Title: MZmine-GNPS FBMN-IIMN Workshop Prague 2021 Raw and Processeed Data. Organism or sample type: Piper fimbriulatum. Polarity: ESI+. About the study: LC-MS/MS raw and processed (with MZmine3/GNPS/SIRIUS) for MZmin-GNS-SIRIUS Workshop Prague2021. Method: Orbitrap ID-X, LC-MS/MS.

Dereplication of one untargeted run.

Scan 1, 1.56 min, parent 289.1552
57.070 12 <C4H9+>, 58.065 4, 83.049 35 <C5H7O+>, 84.959 12, 96.081 19 <C6H10N+>, 98.095 5 <C6H12N+>, 107.049 5 <C7H7O+>, 108.080 14 <C7H10N+>, 110.096 19 <C7H12N+>, 122.097 10 <C8H12N+>, 126.091 5 <C7H12NO+>, 138.054 10 <C7H8NO2+>, 140.107 27 <C8H14NO+>, 146.008 4, 148.039 6 <C8H6NO2+>, 149.047 85 <C8H7NO2+•>, 150.055 11 <C8H8NO2+>, 162.055 18 <C9H8NO2+>, 165.055 27 <C9H9O3+>, 168.080 10 <C12H10N+>, 172.075 8 <C11H10NO+>, 175.062 16 <C10H9NO2+•>, 176.034 13 <C9H6NO3+>, 176.070 12 <C10H10NO2+>, 186.091 7 <C12H12NO+>, 188.071 12 <C11H10NO2+>, 189.078 16 <C11H11NO2+•>, 190.086 57 <C11H12NO2+ (loss of C5H9NO)>, 196.076 68 <C13H10NO+ (loss of C3H11NO2)>, 198.092 4, 199.063 5, 214.086 49 <C13H12NO2+ (loss of C3H9NO)>, 232.097 100 <C13H14NO3+ (loss of C3H7N)>, 258.114 5, 271.143 4 <C16H19N2O2+ (loss of H2O)>
Call: Ion C16H21N2O3+, likely [M+H]+ of C16H20N2O3; structure open.

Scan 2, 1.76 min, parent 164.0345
53.038 4, 55.934 29, 56.942 3, 59.930 3, 67.018 20 <C4H3O+ (loss of C4H3NO2)>, 68.013 100 <C3H2NO+ (loss of C5H4O2)>, 71.929 3, 72.937 20, 77.940 3, 80.049 5 <C5H6N+ (loss of C3O3)>, 81.033 2, 81.945 4, 90.947 20, 98.955 3, 99.955 5, 100.956 6, 107.950 2, 108.044 40 <C6H6NO+ (loss of C2O2)>, 116.966 7, 117.966 9, 118.967 6, 126.055 5, 127.018 4, 129.015 3, 136.039 42 <C7H6NO2+ (loss of CO)>, 164.034 6 <C8H6NO3+ (precursor)>
Call: The ion is C8H6NO3+.

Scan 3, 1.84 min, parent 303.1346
70.065 35 <C4H8N+>, 94.065 4 <C6H8N+>, 96.080 100 <C6H10N+>, 114.091 77 <C6H12NO+>, 122.096 21 <C8H12N+>, 140.107 56 <C8H14NO+>, 142.147 3, 198.091 5 <C13H12NO+>, 203.081 3, 204.065 16 <C11H10NO3+ (loss of C5H9NO)>, 231.077 7, 285.124 4, 303.134 10 <C16H19N2O4+ (precursor)>
Call: Ion C16H19N2O4+, likely [M+H]+ of C16H18N2O4; structure open.

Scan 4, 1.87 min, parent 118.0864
58.065 100 <C3H8N+ (loss of C2H4O2)>, 59.073 65, 59.930 4, 76.933 8, 94.944 4, 118.087 31 <C5H12NO2+ (precursor)>
Call: The ion is C5H12NO2+.

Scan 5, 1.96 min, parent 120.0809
53.039 3, 77.039 3, 78.997 3, 91.055 22 <C7H7+ (loss of CH3N)>, 93.070 10 <C7H9+ (loss of HCN)>, 95.049 38, 97.008 6, 102.047 2, 103.055 100 <C8H7+ (loss of NH3)>, 120.081 23 <C8H10N+ (precursor)>
Call: The ion is C8H10N+.

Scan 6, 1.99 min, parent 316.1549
58.065 100 <C3H8N+>, 75.026 4, 83.058 4, 107.049 71 <C7H7O+>, 123.044 7 <C7H7O2+>, 143.048 6 <C10H7O+>, 149.060 6 <C9H9O2+>, 161.060 8 <C10H9O2+>, 191.094 35 <C11H13NO2+•>, 192.102 8 <C11H14NO2+>, 207.081 6
Call: The ion is C18H22NO4+.

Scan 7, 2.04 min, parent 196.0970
51.940 15, 55.018 3, 55.054 10 <C4H7+>, 55.934 3, 56.965 3, 67.054 3, 67.934 5, 72.937 2, 79.054 7 <C6H7+>, 80.945 2, 83.085 6 <C6H11+>, 85.945 6, 90.947 3, 94.065 8 <C6H8N+>, 95.049 5 <C6H7O+>, 98.955 6, 103.956 4, 106.065 39 <C7H8N+ (loss of C3H6O3)>, 111.044 2, 112.971 8, 114.128 4, 116.966 17, 122.060 4 <C7H8NO+ (loss of C3H6O2)>, 124.075 12 <C7H10NO+ (loss of C3H4O2)>, 126.972 5, 130.981 35, 131.952 4, 134.060 100 <C8H8NO+ (loss of C2H6O2)>, 144.997 5, 150.091 5 <C9H12NO+ (loss of CH2O2)>, 152.070 31 <C8H10NO2+ (loss of C2H4O)>, 196.096 4 <C10H14NO3+ (precursor)>
Call: The ion is C10H14NO3+.
Candidates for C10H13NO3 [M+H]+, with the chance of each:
(2,8-dimethyl-4H-[1,3]dioxino[4,5-c]pyridin-5-yl)methanol, Cc1ncc(CO)c2c1OC(C)OC2 (0.15)
not listed (0.85)

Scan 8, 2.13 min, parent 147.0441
65.038 19 <C5H5+ (loss of C4H2O2)>, 91.054 100 <C7H7+ (loss of C2O2)>, 119.049 26 <C8H7O+ (loss of CO)>
Call: The ion is C9H7O2+.

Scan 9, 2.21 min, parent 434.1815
69.033 3, 85.028 6 <C4H5O2+>, 97.028 4, 100.130 2, 107.049 94 <C7H7O+>, 114.037 2, 123.044 12 <C7H7O2+>, 143.048 6 <C10H7O+>, 145.064 11 <C10H9O+>, 161.059 46 <C10H9O2+>, 164.070 6 <C9H10NO2+>, 237.091 7 <C16H13O2+>, 255.101 100 <C16H15O3+>, 266.846 3, 272.128 39 <C16H18NO3+>
Call: The ion is C22H28NO8+.

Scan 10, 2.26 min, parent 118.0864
58.065 100 <C3H8N+ (loss of C2H4O2)>, 59.073 65, 59.930 4, 76.933 8, 94.943 4, 118.086 30 <C5H12NO2+ (precursor)>
Call: The ion is C5H12NO2+. Class: Carboxylic acids and derivatives.

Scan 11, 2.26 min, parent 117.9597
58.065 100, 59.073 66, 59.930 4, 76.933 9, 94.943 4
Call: Unassigned.

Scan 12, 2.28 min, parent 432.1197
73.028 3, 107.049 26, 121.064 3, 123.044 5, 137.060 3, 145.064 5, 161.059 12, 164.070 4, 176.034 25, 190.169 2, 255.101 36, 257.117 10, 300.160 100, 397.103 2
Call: No annotation.

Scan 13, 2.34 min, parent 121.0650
51.023 8 <C4H3+ (loss of C4H6O)>, 53.038 6 <C4H5+ (loss of C4H4O)>, 56.965 5, 65.038 7 <C5H5+ (loss of C3H4O)>, 77.038 19 <C6H5+ (loss of C2H4O)>, 84.959 7, 91.054 47 <C7H7+ (loss of CH2O)>, 93.045 5, 93.069 14 <C7H9+ (loss of CO)>, 95.049 100 <C6H7O+ (loss of C2H2)>, 103.054 50 <C8H7+ (loss of H2O)>, 105.044 3, 121.065 8 <C8H9O+ (precursor)>
Call: The ion is C8H9O+.

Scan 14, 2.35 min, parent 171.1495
53.939 25, 55.054 39 <C4H7+>, 57.070 4 <C4H9+>, 57.935 3, 69.070 3, 70.941 13, 72.044 100 <C3H6NO+ (loss of C6H13N)>, 72.937 5, 78.997 9, 83.085 16 <C6H11+ (loss of C3H8N2O)>, 88.952 23, 89.071 19 <C3H9N2O+ (loss of C6H10)>, 97.007 8, 106.963 3, 118.954 3, 126.954 3
Call: Ion C9H19N2O+, likely [M+H]+ of C9H18N2O; structure open.
Candidates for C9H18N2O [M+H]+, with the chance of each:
3-Cyclohexyl-1,1-dimethylurea, CN(C)C(=O)NC1CCCCC1 (0.50)
not listed (0.50)

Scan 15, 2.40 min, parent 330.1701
74.060 5 <C3H8NO+>, 107.049 100 <C7H7O+>, 110.152 2, 119.911 3, 121.064 18 <C8H9O+>, 123.044 4, 124.979 3, 131.049 7 <C9H7O+>, 133.064 7 <C9H9O+>, 137.060 11 <C8H9O2+>, 145.064 4 <C10H9O+>, 151.075 4, 163.075 22 <C10H11O2+>, 165.054 5 <C9H9O3+>, 174.092 5 <C11H12NO+>, 175.075 8 <C11H11O2+>, 179.070 13 <C10H11O3+>, 190.087 5 <C11H12NO2+>, 191.070 21 <C11H11O3+>, 191.088 3, 197.096 11 <C14H13O+>, 205.110 50 <C12H15NO2+•>, 207.080 10, 225.092 4, 235.075 19 <C16H11O2+ (loss of C3H13NO2)>, 236.084 3, 237.090 6 <C16H13O2+ (loss of C3H11NO2)>, 267.101 12 <C17H15O3+ (loss of C2H9NO)>, 269.117 4 <C17H17O3+ (loss of C2H7NO)>, 285.112 19 <C17H17O4+ (loss of C2H7N)>, 330.170 4 <C19H24NO4+ (precursor)>
Call: The ion is C19H24NO4+.

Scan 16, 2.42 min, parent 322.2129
72.080 12 <C4H10N+>, 112.112 6 <C7H14N+>, 117.033 4, 129.138 5 <C7H17N2+>, 145.028 29 <C9H5O2+>, 146.165 5 <C7H20N3+>, 177.055 100 <C10H9O3+>, 234.113 5 <C13H16NO3+ (loss of C4H12N2)>, 248.128 5 <C14H18NO3+ (loss of C3H10N2)>
Call: Ion C17H28N3O3+, likely [M+H]+ of C17H27N3O3; structure open. Class: Phenols.
Candidates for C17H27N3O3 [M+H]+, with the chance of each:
COc1cc(C=CC(=O)NCCCCNCCCN)ccc1O (0.30)
COc1cc(C=CC(=O)NCCCNCCCCN)ccc1O (in silico) (0.07)
not listed (0.63)

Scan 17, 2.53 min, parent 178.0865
55.934 53, 56.935 10, 58.065 29 <C3H8N+>, 72.937 20, 72.961 7, 90.947 20, 91.054 100 <C7H7+ (loss of C3H5NO2)>, 105.069 9 <C8H9+ (loss of C2H3NO2)>, 115.054 64 <C9H7+ (loss of CH5NO2)>, 119.049 35 <C8H7O+ (loss of C2H5NO)>, 132.081 7 <C9H10N+ (loss of CH2O2)>, 143.049 29 <C10H7O+ (loss of H2O + NH3)>, 154.941 10, 161.059 6 <C10H9O2+ (loss of NH3)>, 172.952 5
Call: The ion is C10H12NO2+.

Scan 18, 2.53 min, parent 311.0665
106.029 1 <C6H4NO+>, 149.047 2 <C8H7NO2+•>, 186.055 1, 198.053 1, 199.086 1, 209.071 2 <C13H9N2O+>, 214.050 1 <C12H8NO3+ (loss of C4H3NO2)>, 215.057 1, 219.054 1, 227.081 3 <C13H11N2O2+ (loss of C3O3)>, 237.066 16 <C14H9N2O2+ (loss of C2H2O3)>, 238.050 1 <C14H8NO3+ (loss of C2H3NO2)>, 240.065 1, 241.060 1 <C13H9N2O3+ (loss of C3H2O2)>, 247.050 3, 255.076 9 <C14H11N2O3+ (loss of C2O2)>, 256.061 1, 265.061 22 <C15H9N2O3+ (loss of CH2O2)>, 265.095 1, 269.068 2, 275.045 2, 282.064 1, 283.072 16 <C15H11N2O4+ (loss of CO)>, 293.056 11 <C16H9N2O4+ (loss of H2O)>, 294.064 1, 311.066 100 <C16H11N2O5+ (precursor)>
Call: Ion C16H11N2O5+, likely [M+H]+ of C16H10N2O5; structure open.
